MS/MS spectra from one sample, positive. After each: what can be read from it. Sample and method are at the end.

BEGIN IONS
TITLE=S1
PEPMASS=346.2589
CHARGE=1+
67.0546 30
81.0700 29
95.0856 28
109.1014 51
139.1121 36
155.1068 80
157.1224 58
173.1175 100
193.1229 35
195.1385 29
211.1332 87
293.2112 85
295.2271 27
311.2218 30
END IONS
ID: Ion C18H36NO5+, likely [M+NH4]+ of C18H32O5; structure open. Estimated probability 0.98. Observed at 4.1 min.
Annotated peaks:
- 311.2218 = C18H31O4+ loss of H2O + NH3
- 293.2112 = C18H29O3+ loss of 2 H2O + NH3
- 173.1175 = C9H17O3+
- 157.1224 = C9H17O2+
- 155.1068 = C9H15O2+
- 139.1121 = C9H15O+
- 109.1014 = C8H13+
- 95.0856 = C7H11+
- 81.0700 = C6H9+
- 67.0546 = C5H7+

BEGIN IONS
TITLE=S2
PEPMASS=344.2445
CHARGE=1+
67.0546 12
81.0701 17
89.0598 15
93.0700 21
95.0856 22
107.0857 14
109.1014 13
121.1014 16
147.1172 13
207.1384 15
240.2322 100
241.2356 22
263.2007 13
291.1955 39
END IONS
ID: Ion formula C18H34NO5+; adduct and structure open. Estimated probability 0.93. Observed at 4.2 min.
Annotated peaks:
- 291.1955 = C18H27O3+ loss of 2 H2O + NH3
- 263.2007 = C17H27O2+ loss of CH7NO3
- 240.2322 = C15H30NO+
- 147.1172 = C11H15+
- 121.1014 = C9H13+
- 109.1014 = C8H13+
- 107.0857 = C8H11+
- 95.0856 = C7H11+
- 93.0700 = C7H9+
- 81.0701 = C6H9+
- 67.0546 = C5H7+

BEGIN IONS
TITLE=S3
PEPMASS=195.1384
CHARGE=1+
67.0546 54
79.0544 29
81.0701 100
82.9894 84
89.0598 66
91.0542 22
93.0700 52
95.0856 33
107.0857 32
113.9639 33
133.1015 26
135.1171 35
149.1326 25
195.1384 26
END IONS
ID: Ion formula C12H19O2+; adduct and structure open. Estimated probability 0.99. Observed at 4.2 min.
Annotated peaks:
- 195.1384 = precursor
- 149.1326 = C11H17+ loss of CH2O2
- 135.1171 = C10H15+ loss of C2H4O2
- 133.1015 = C10H13+ loss of C2H6O2
- 107.0857 = C8H11+ loss of C4H8O2
- 95.0856 = C7H11+
- 93.0700 = C7H9+
- 91.0542 = C7H7+
- 81.0701 = C6H9+
- 79.0544 = C6H7+
- 67.0546 = C5H7+

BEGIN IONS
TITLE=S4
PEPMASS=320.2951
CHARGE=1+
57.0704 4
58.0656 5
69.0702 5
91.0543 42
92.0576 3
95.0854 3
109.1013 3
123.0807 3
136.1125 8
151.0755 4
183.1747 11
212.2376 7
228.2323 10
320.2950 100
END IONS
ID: Ion formula C21H38NO+; adduct and structure open. Likely class: Benzene and substituted derivatives. Estimated probability 1.00. Observed at 4.2 min.
Annotated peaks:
- 320.2950 = precursor
- 228.2323 = C14H30NO+ loss of C7H8
- 212.2376 = C14H30N+
- 183.1747 = C12H23O+
- 136.1125 = C9H14N+
- 123.0807 = C8H11O+
- 109.1013 = C8H13+
- 95.0854 = C7H11+
- 91.0543 = C7H7+
- 69.0702 = C5H9+
- 58.0656 = C3H8N+
- 57.0704 = C4H9+

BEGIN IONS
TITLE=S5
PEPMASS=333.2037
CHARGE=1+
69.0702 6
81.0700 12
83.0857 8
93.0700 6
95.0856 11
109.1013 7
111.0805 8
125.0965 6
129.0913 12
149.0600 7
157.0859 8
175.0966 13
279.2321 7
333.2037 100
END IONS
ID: Ion formula C18H30NaO4+; adduct and structure open. This ion alone may not settle the call. Estimated probability 0.97. Observed at 4.2 min.
Annotated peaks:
- 333.2037 = precursor
- 175.0966 = C8H15O4+
- 157.0859 = C8H13O3+
- 149.0600 = C9H9O2+
- 129.0913 = C7H13O2+
- 125.0965 = C8H13O+
- 111.0805 = C7H11O+
- 109.1013 = C8H13+
- 95.0856 = C7H11+
- 93.0700 = C7H9+
- 83.0857 = C6H11+
- 81.0700 = C6H9+
- 69.0702 = C5H9+

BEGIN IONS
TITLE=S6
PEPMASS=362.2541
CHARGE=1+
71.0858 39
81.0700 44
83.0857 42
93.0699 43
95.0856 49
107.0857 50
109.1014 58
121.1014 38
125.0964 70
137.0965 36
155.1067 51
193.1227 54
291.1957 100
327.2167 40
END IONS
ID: Ion C18H36NO6+, likely [M+NH4]+ of C18H32O6; structure open. Estimated probability 0.97. Observed at 4.1 min.
Annotated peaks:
- 327.2167 = C18H31O5+ loss of H2O + NH3
- 291.1957 = C18H27O3+ loss of H9NO3
- 193.1227 = C12H17O2+
- 155.1067 = C9H15O2+
- 137.0965 = C9H13O+
- 125.0964 = C8H13O+
- 121.1014 = C9H13+
- 109.1014 = C8H13+
- 107.0857 = C8H11+
- 95.0856 = C7H11+
- 93.0699 = C7H9+
- 83.0857 = C6H11+
- 81.0700 = C6H9+
- 71.0858 = C5H11+

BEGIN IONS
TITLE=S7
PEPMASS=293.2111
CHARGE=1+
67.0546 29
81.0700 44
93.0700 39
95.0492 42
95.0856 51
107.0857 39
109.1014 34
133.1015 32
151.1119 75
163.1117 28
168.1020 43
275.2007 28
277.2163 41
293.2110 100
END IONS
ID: Ion formula C18H29O3+; adduct and structure open. Likely class: Fatty Acyls. Estimated probability 1.00. Observed at 4.1 min.
Annotated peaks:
- 293.2110 = precursor
- 275.2007 = C18H27O2+ loss of H2O
- 163.1117 = C11H15O+
- 151.1119 = C10H15O+
- 133.1015 = C10H13+
- 109.1014 = C8H13+
- 107.0857 = C8H11+
- 95.0856 = C7H11+
- 95.0492 = C6H7O+
- 93.0700 = C7H9+
- 81.0700 = C6H9+
- 67.0546 = C5H7+

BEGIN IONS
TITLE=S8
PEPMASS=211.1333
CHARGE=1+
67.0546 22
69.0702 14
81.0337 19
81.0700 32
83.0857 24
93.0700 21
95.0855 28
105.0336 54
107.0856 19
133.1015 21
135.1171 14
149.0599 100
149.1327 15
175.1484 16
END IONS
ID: Ion formula C12H19O3+; adduct and structure open. Estimated probability 1.00. Observed at 4.2 min.
Annotated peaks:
- 149.1327 = C11H17+ loss of CH2O3
- 149.0599 = C9H9O2+ loss of C3H10O
- 135.1171 = C10H15+ loss of C2H4O3
- 133.1015 = C10H13+ loss of C2H6O3
- 107.0856 = C8H11+
- 105.0336 = C7H5O+
- 95.0855 = C7H11+
- 93.0700 = C7H9+
- 83.0857 = C6H11+
- 81.0700 = C6H9+
- 81.0337 = C5H5O+
- 69.0702 = C5H9+
- 67.0546 = C5H7+

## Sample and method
Sample origin: Homo sapiens
Mass spectrometer: Q Exactive
Study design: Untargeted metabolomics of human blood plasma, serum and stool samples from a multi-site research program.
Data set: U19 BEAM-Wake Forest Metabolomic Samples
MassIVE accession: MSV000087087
